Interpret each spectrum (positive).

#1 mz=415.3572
vs (50-100%):
151.075 [C9H11O2+],119.085 [C9H11+]
s (15-50%):
177.091 [C11H13O2+],191.106 [C12H15O2+]
m (4-15%):
149.096 [C10H13O+],205.122 [C13H17O2+],163.075 [C10H11O2+],71.085 [C5H11+],57.070 [C4H9+],135.080 [C9H11O+]
Composition C28H47O2+; not identified further. (p = 0.98). RT = 20.6 min

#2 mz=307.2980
vs (50-100%):
85.101 [C6H13+],307.299 [precursor],57.070 [C4H9+],95.085 [C7H11+]
s (15-50%):
113.096 [C7H13O+ (loss of C14H26)],71.085 [C5H11+],81.070 [C6H9+],121.028,109.101 [C8H13+ (loss of C13H26O)],67.054 [C5H7+]
Composition C21H39O+; not identified further. (p = 0.99). RT = 20.6 min

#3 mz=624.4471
vs (50-100%):
165.091 [C10H13O2+]
s (15-50%):
431.388 [C29H51O2+ (loss of C6H11NO6)]
m (4-15%):
221.084,239.095,225.042,295.103,141.018 [C6H5O4+],299.061,149.045 [C5H9O5+]
w (0-4%):
111.117
Likely formula C35H58O8 ([M+NH4]+, ion C35H62NO8+). (p = 0.95). RT = 20.6 min.
Possible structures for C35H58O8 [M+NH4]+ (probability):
- 0.21 Cc1c(C)c2c(c(C)c1OC1OC(C(=O)O)C(O)C(O)C1O)CCC(C)(CCCC(C)CCCC(C)CCCC(C)C)O2 (in silico)
- 0.79 not listed

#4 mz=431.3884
vs (50-100%):
165.091 [C10H13O2+]
s (15-50%):
167.070
m (4-15%):
97.101 [C7H13+],69.070 [C5H9+],83.085 [C6H11+],111.117 [C8H15+],57.070 [C4H9+],71.085 [C5H11+],85.101 [C6H13+]
w (0-4%):
125.132
Composition C29H51O2+; not identified further. Likely class: Prenol lipids. (p = 1.00) May be an in-source fragment of scan 3. RT = 20.7 min

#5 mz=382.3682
vs (50-100%):
314.305 [C19H40NO2+ (loss of C5H8)]
s (15-50%):
69.070 [C5H9+]
m (4-15%):
95.085 [C7H11+],83.085 [C6H11+]
w (0-4%):
81.070,57.070,97.101,62.024,71.086,109.101
Composition C24H48NO2+; not identified further. (p = 1.00). RT = 20.7 min

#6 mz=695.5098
vs (50-100%):
512.443
s (15-50%):
636.436 [C34H64NNaO6P+ (loss of C3H9N)],86.096 [C5H12N+]
m (4-15%):
146.981 [C2H5NaO4P+],695.509 [precursor]
w (0-4%):
472.450,490.461
Likely formula C37H73N2O6P ([M+Na]+, ion C37H73N2NaO6P+). Likely class: Sphingolipids. (p = 0.98). RT = 20.7 min

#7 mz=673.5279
vs (50-100%):
184.073 [C5H15NO4P+]
s (15-50%):
185.077
m (4-15%):
186.078
w (0-4%):
86.096,338.342,125.000
Lipid: SM 32:2;O2 (C37H73N2O6P, [M+H]+). RT = 20.7 min

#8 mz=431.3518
vs (50-100%):
167.070 [C9H11O3+]
s (15-50%):
165.091 [C10H13O2+],431.353 [precursor],69.070 [C5H9+],83.085 [C6H11+],97.101 [C7H13+]
m (4-15%):
57.070 [C4H9+],111.117 [C8H15+],71.085 [C5H11+],85.101 [C6H13+]
Composition C28H47O3+; not identified further. (p = 0.99). RT = 20.8 min

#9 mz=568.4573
vs (50-100%):
368.352 [C23H46NO2+]
s (15-50%):
568.456 [precursor],123.116 [C9H15+]
m (4-15%):
311.294 [C20H39O2+]
w (0-4%):
328.320,394.368,81.069,184.072,371.358,102.091
Tentative composition C33H62NO6+. (p = 0.85). RT = 20.8 min

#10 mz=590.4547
vs (50-100%):
104.106 [C5H14NO+],590.453 [precursor]
s (15-50%):
86.096 [C5H12N+],184.073 [C5H15NO4P+],240.099 [C8H19NO5P+],181.025 [C5H10O5P+]
m (4-15%):
124.999 [C2H6O4P+]
w (0-4%):
102.128,97.101,71.073
Composition C32H65NO6P+; not identified further. (p = 0.98). RT = 20.8 min

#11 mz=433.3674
vs (50-100%):
71.085 [C5H11+],85.101 [C6H13+],149.023
s (15-50%):
57.070 [C4H9+],167.070 [C9H11O3+],151.075 [C9H11O2+],119.085 [C9H11+],83.085 [C6H11+],97.101 [C7H13+]
m (4-15%):
69.070 [C5H9+]
Composition C28H49O3+; not identified further. (p = 0.99). RT = 20.8 min.
Possible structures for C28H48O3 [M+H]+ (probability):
- 0.11 beta-Tocopheryl quinone, CC1=CC(=O)C(C)=C(CCC(C)(O)CCCC(C)CCCC(C)CCCC(C)C)C1=O
- 0.11 CC1=C(C)C2(O)OC(C)(CCCC(C)CCCC(C)CCCC(C)C)CCC2=CC1=O
- 0.06 gamma-tocopherylquinone, CC1=C(C)C(=O)C(CCC(C)(O)CCCC(C)CCCC(C)CCCC(C)C)=CC1=O
- 0.72 not listed

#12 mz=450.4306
vs (50-100%):
368.352 [C23H46NO2+ (loss of C6H10)]
m (4-15%):
311.294 [C20H39O2+ (loss of C9H17N)],149.023,102.091 [C5H12NO+],71.085 [C5H11+],450.431 [precursor]
w (0-4%):
151.075,85.101,141.126,84.081
Composition C29H56NO2+; not identified further. (p = 0.97). RT = 20.9 min

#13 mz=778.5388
vs (50-100%):
184.073 [C5H15NO4P+]
s (15-50%):
262.253 [C18H32N+],441.299 [C28H41O4+]
m (4-15%):
114.055 [C5H8NO2+],239.237,71.049 [C4H7O+],142.086 [C7H12NO2+],240.240
w (0-4%):
518.498,680.552
phosphatidylcholine; PC 36:6; C44H76NO8P; [M+H]+. RT = 20.9 min

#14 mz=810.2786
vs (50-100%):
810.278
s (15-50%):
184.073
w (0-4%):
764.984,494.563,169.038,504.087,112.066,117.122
No confident match or formula. RT = 20.9 min

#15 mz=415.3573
vs (50-100%):
151.075 [C9H11O2+],119.085 [C9H11+]
s (15-50%):
177.091 [C11H13O2+],191.106 [C12H15O2+],205.122 [C13H17O2+]
m (4-15%):
165.091 [C10H13O2+],359.177
w (0-4%):
135.080,219.138,415.356 [precursor]
Composition C28H47O2+; not identified further. (p = 0.98). RT = 21.0 min

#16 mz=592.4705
vs (50-100%):
104.107 [C5H14NO+]
s (15-50%):
105.110
m (4-15%):
184.073 [C5H15NO4P+],86.096 [C5H12N+]
w (0-4%):
124.999,185.076
[M+H]+ of LPC O-24:1, C32H66NO6P. (p = 0.94). RT = 21.0 min

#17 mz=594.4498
vs (50-100%):
104.107 [C5H14NO+],184.073 [C5H15NO4P+]
s (15-50%):
105.110
m (4-15%):
86.096 [C5H12N+]
w (0-4%):
576.439,106.112,124.999,186.078,185.076,347.935
Level 3: LPC 23:0 | C31H64NO7P | [M+H]+. RT = 21.0 min

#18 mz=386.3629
vs (50-100%):
113.059 [C6H9O2+],67.054 [C5H7+],85.065 [C5H9O+],226.043
s (15-50%):
225.043,95.049 [C6H7O+],222.085,240.096,131.070 [C6H11O3+],73.047
Likely formula C23H44O3 ([M+NH4]+, ion C23H48NO3+). (p = 0.96). RT = 21.0 min

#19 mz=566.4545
vs (50-100%):
104.107 [C5H14NO+]
s (15-50%):
105.110
m (4-15%):
184.072 [C5H15NO4P+]
w (0-4%):
86.096,244.997,513.273,67.096,185.077,420.331,310.242
Composition C30H65NO6P+; not identified further. Likely class: Glycerophospholipids. (p = 1.00). RT = 21.1 min

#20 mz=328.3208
vs (50-100%):
328.321 [precursor]
s (15-50%):
76.039 [C2H6NO2+],57.070 [C4H9+]
m (4-15%):
74.023 [C2H4NO2+],71.085 [C5H11+],85.101 [C6H13+],69.070 [C5H9+],239.094,83.085 [C6H11+]
w (0-4%):
88.039 [C3H6NO2+]
Likely formula C20H41NO2 ([M+H]+, ion C20H42NO2+). (p = 0.99). RT = 21.2 min

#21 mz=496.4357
vs (50-100%):
184.073 [C9H12O4+•],104.107 [C5H14NO+]
s (15-50%):
340.321 [C21H42NO2+ (loss of C9H16O2)],496.435 [precursor]
m (4-15%):
123.117 [C9H15+],283.263 [C18H35O2+],86.096 [C5H12N+],478.327
w (0-4%):
102.091,81.070
Level 4: C30H58NO4+. RT = 21.2 min

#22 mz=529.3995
vs (50-100%):
184.073 [C9H12O4+•],104.107 [C5H14NO+]
s (15-50%):
529.400 [precursor]
m (4-15%):
473.309,511.389 [C32H51N2O3+ (loss of H2O)]
w (0-4%):
86.096,102.127,346.335,258.111,472.303
Level 4: C32H53N2O4+. RT = 21.2 min

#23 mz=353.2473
vs (50-100%):
57.070 [C4H9+]
s (15-50%):
241.122 [C16H17O2+ (loss of C8H16)],185.060 [C12H9O2+ (loss of C12H24)]
m (4-15%):
297.185 [C20H25O2+ (loss of C4H8)]
w (0-4%):
95.086,97.101,99.044,69.070,71.086,81.070
Composition C24H33O2+; not identified further. (p = 1.00). RT = 21.3 min

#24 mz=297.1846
vs (50-100%):
57.070 [C4H9+]
s (15-50%):
185.059 [C12H9O2+ (loss of C8H16)]
m (4-15%):
241.122 [C16H17O2+ (loss of C4H8)],227.040
w (0-4%):
73.047,297.184 [precursor],91.057,225.042,75.044
Composition C20H25O2+; not identified further. (p = 0.97). RT = 21.3 min

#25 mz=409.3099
vs (50-100%):
241.122 [C16H17O2+ (loss of C12H24)],57.070 [C4H9+],185.059 [C12H9O2+]
s (15-50%):
297.184 [C20H25O2+ (loss of C8H16)]
w (0-4%):
394.281,409.304,95.085,247.011,97.101,83.085
Composition C28H41O2+; not identified further. (p = 0.94). RT = 21.3 min

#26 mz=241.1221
vs (50-100%):
57.070 [C4H9+ (loss of C12H8O2)]
s (15-50%):
58.073
m (4-15%):
186.062,58.076
w (0-4%):
185.059,88.076,112.871,68.976,67.023
Composition C16H17O2+; not identified further. May be an in-source fragment. (p = 0.92). RT = 21.4 min

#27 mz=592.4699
vs (50-100%):
104.107 [C5H14NO+]
s (15-50%):
105.110
m (4-15%):
184.073 [C5H15NO4P+]
w (0-4%):
83.085,86.096,125.000,185.076,443.298,65.944
[M+H]+ of LPC O-24:1, C32H66NO6P. (p = 0.94). RT = 21.4 min

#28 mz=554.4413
vs (50-100%):
271.154 [C14H23O5+]
s (15-50%):
225.148 [C13H21O3+],169.085 [C9H13O3+]
m (4-15%):
267.267 [C18H35O+],95.085 [C7H11+],282.279 [C18H36NO+],97.101 [C7H13+],109.101 [C8H13+],123.116 [C9H15+],197.080 [C10H13O4+]
Likely formula C32H56O6 ([M+NH4]+, ion C32H60NO6+). (p = 0.99). RT = 21.4 min

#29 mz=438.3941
vs (50-100%):
340.320 [C21H42NO2+ (loss of C6H10O)]
s (15-50%):
144.101 [C7H14NO2+]
m (4-15%):
126.091 [C7H12NO+],102.091 [C5H12NO+],283.262 [C18H35O2+ (loss of C9H17NO)],438.395 [precursor]
w (0-4%):
83.049,88.039,300.289,62.060
Tentative composition C27H52NO3+. (p = 0.73). RT = 21.5 min.
Possible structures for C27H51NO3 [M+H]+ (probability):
- 0.13 CCCCCCCCCCCCCCCC(=O)OCCN1C(C)(C)CC(=O)CC1(C)C (in silico)
- 0.87 not listed

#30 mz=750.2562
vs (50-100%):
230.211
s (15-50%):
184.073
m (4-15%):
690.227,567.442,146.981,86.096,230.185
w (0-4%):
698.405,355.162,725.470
Not annotated. RT = 21.5 min

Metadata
Species: Homo sapiens
Instrument: Orbitrap Eclipse
Preparation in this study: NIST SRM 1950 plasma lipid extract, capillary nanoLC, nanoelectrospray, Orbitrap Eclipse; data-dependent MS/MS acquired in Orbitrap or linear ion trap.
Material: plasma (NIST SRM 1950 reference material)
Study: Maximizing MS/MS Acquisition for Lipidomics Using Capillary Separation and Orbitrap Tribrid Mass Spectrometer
